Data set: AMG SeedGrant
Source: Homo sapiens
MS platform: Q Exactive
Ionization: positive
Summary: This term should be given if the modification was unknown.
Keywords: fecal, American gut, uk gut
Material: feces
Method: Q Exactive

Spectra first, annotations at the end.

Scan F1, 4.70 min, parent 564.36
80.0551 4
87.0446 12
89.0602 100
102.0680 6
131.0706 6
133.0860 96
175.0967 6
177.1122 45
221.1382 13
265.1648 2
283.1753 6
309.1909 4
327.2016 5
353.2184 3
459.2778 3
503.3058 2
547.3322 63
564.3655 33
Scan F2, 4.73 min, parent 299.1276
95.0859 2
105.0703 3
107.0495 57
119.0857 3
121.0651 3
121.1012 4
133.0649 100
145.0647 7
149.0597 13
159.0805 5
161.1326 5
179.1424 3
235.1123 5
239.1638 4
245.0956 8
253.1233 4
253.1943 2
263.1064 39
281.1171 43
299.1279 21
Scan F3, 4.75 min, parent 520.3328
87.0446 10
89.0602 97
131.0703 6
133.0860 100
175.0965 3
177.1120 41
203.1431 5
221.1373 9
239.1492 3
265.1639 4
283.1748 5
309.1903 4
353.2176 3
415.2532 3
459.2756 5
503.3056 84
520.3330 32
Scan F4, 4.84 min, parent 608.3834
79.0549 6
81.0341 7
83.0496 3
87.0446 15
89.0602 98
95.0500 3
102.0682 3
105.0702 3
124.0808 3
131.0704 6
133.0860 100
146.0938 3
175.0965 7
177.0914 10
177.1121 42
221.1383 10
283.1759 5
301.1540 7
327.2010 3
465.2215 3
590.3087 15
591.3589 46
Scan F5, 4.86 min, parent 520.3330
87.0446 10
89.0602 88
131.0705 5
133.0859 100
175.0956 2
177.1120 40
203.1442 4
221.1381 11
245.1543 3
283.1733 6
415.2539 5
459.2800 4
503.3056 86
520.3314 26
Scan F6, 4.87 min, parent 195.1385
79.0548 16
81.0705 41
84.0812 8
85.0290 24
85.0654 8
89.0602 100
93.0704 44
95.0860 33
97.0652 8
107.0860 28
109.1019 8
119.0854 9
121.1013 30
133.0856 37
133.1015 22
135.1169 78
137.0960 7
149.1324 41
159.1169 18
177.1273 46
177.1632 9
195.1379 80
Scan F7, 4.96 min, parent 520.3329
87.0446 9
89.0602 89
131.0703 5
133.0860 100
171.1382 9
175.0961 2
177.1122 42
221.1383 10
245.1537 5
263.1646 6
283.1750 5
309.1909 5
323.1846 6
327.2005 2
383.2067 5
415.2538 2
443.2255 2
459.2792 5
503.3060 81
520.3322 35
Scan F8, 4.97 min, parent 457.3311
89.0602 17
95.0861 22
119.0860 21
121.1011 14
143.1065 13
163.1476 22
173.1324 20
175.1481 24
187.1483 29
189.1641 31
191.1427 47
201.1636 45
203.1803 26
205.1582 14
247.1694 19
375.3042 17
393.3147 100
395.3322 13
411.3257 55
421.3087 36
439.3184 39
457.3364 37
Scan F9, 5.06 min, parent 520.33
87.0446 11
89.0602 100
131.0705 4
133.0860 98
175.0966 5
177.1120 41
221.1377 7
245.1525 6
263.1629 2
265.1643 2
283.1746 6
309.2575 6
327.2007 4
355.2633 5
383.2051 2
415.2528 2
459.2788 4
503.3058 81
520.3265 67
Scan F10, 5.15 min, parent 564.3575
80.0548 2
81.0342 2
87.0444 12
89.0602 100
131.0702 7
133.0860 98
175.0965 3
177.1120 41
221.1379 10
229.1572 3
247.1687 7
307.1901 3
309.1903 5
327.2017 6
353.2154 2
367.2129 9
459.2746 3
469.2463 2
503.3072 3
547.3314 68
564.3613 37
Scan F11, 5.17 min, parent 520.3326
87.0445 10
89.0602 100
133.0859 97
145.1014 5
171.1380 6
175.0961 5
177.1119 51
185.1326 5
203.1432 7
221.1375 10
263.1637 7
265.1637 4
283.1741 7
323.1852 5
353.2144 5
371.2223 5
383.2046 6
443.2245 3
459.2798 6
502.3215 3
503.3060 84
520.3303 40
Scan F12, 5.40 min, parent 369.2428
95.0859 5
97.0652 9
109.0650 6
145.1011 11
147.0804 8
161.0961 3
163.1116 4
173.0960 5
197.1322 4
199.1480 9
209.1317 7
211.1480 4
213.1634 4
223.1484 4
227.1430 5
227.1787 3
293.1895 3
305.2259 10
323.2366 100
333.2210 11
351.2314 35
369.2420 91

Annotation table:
F1 (564.3600): [M+NH4]+ of C24H50O13. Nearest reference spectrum dodecaethylene glycol, OCCOCCOCCOCCOCCOCCOCCOCCOCCOCCOCCOCCO; the fit is partial, so an isomer is as likely. (Organooxygen compounds).
Peaks: 564.3655: C24H54NO13+ (precursor); 547.3322: C24H51O13+ (NH3 lost); 503.3058: C22H47O12+ (C2H7NO lost); 309.1909: C14H29O7+; 265.1648: C12H25O6+; 221.1382: C10H21O5+; 177.1122: C8H17O4+; 175.0967: C8H15O4+; 131.0706: C6H11O3+; 89.0602: C4H9O2+; 87.0446: C4H7O2+
F2 (299.1276): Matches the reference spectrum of Enterolactone. Formula C18H18O4, ion [M+H]+, structure O=C1OCC(Cc2cccc(O)c2)C1Cc1cccc(O)c1. Compound class: Lignans, neolignans and related compounds / Furanoid lignans.
Peaks: 299.1279: C18H19O4+ (precursor); 281.1171: C18H17O3+ (H2O lost); 263.1064: C18H15O2+ (2 H2O lost); 253.1233: C17H17O2+ (CH2O2 lost); 245.0956: C18H13O+ (3 H2O lost); 235.1123: C17H15O+ (CH2O2 + H2O lost); 159.0805: C11H11O+; 149.0597: C9H9O2+; 145.0647: C10H9O+; 133.0649: C9H9O+; 121.1012: C9H13+; 121.0651: C8H9O+; 107.0495: C7H7O+
F3 (520.3328): Formula C22H46O12, ion [M+NH4]+. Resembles undecaethylene glycol (OCCOCCOCCOCCOCCOCCOCCOCCOCCOCCOCCO) but not peak for peak; possibly an isomer. Belongs to Organic oxygen compounds / Organooxygen compounds.
Peaks: 520.3330: C22H50NO12+ (precursor); 503.3056: C22H47O12+ (NH3 lost); 177.1120: C8H17O4+; 175.0965: C8H15O4+; 131.0703: C6H11O3+; 89.0602: C4H9O2+; 87.0446: C4H7O2+
F4 (608.3834): Tentative: HO-PEG13-OH (C26H54O14, [M+NH4]+), OCCOCCOCCOCCOCCOCCOCCOCCOCCOCCOCCOCCOCCO, or a close isomer.
Peaks: 221.1383: C10H21O5+; 177.1121: C8H17O4+; 89.0602: C4H9O2+; 87.0446: C4H7O2+
F5 (520.3330): [M+NH4]+ of C22H46O12. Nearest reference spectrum undecaethylene glycol, OCCOCCOCCOCCOCCOCCOCCOCCOCCOCCOCCO; the fit is partial, so an isomer is as likely. Belongs to Organic oxygen compounds / Organooxygen compounds.
Peaks: 520.3314: C22H50NO12+ (precursor); 503.3056: C22H47O12+ (NH3 lost); 221.1381: C10H21O5+; 177.1120: C8H17O4+; 131.0705: C6H11O3+; 89.0602: C4H9O2+; 87.0446: C4H7O2+
F6 (195.1385): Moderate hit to 5-(6-Methyl-6-hydroxyheptyl)furan-2(5H)-one, CC(C)(O)CCCCCC1C=CC(=O)O1; C12H20O3 as [M+H-H2O]+. The formula is firmer than the structure. Belongs to Organoheterocyclic compounds > Dihydrofurans.
Peaks: 195.1379: C12H19O2+ (precursor); 177.1273: C12H17O+ (H2O lost); 159.1169: C12H15+ (2 H2O lost); 149.1324: C11H17+ (CH2O2 lost); 135.1169: C10H15+ (C2H4O2 lost); 121.1013: C9H13+ (C3H6O2 lost); 119.0854: C9H11+ (C3H8O2 lost); 109.1019: C8H13+ (C4H6O2 lost); 107.0860: C8H11+ (C4H8O2 lost); 97.0652: C6H9O+ (C6H10O lost); 95.0860: C7H11+; 93.0704: C7H9+; 81.0705: C6H9+; 79.0548: C6H7+
F7 (520.3329): [M+NH4]+ of C22H46O12. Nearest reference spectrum undecaethylene glycol, OCCOCCOCCOCCOCCOCCOCCOCCOCCOCCOCCO; the fit is partial, so an isomer is as likely. (Organic oxygen compounds > Organooxygen compounds).
Peaks: 520.3322: C22H50NO12+ (precursor); 503.3060: C22H47O12+ (NH3 lost); 221.1383: C10H21O5+; 177.1122: C8H17O4+; 175.0961: C8H15O4+; 131.0703: C6H11O3+; 89.0602: C4H9O2+; 87.0446: C4H7O2+
F8 (457.3311): No confident match or formula.
F9 (520.3300): [M+NH4]+ of C22H46O12. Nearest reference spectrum undecaethylene glycol, OCCOCCOCCOCCOCCOCCOCCOCCOCCOCCOCCO; the fit is partial, so an isomer is as likely. (Organooxygen compounds).
Peaks: 503.3058: C22H47O12+ (NH3 lost); 221.1377: C10H21O5+; 177.1120: C8H17O4+; 175.0966: C8H15O4+; 131.0705: C6H11O3+; 89.0602: C4H9O2+; 87.0446: C4H7O2+
F10 (564.3575): Level 3: C24H50O13 | [M+NH4]+ | dodecaethylene glycol or isomer | OCCOCCOCCOCCOCCOCCOCCOCCOCCOCCOCCOCCO. Class: Organooxygen compounds.
Peaks: 564.3613: C24H54NO13+ (precursor); 547.3314: C24H51O13+ (NH3 lost); 503.3072: C22H47O12+ (C2H7NO lost); 309.1903: C14H29O7+; 221.1379: C10H21O5+; 177.1120: C8H17O4+; 175.0965: C8H15O4+; 131.0702: C6H11O3+; 89.0602: C4H9O2+; 87.0444: C4H7O2+
F11 (520.3326): Level 3: C22H46O12 | [M+NH4]+ | undecaethylene glycol or isomer | OCCOCCOCCOCCOCCOCCOCCOCCOCCOCCOCCO. (Organooxygen compounds).
Peaks: 520.3303: C22H50NO12+ (precursor); 503.3060: C22H47O12+ (NH3 lost); 221.1375: C10H21O5+; 177.1119: C8H17O4+; 175.0961: C8H15O4+; 89.0602: C4H9O2+; 87.0445: C4H7O2+
F12 (369.2428): No annotation.
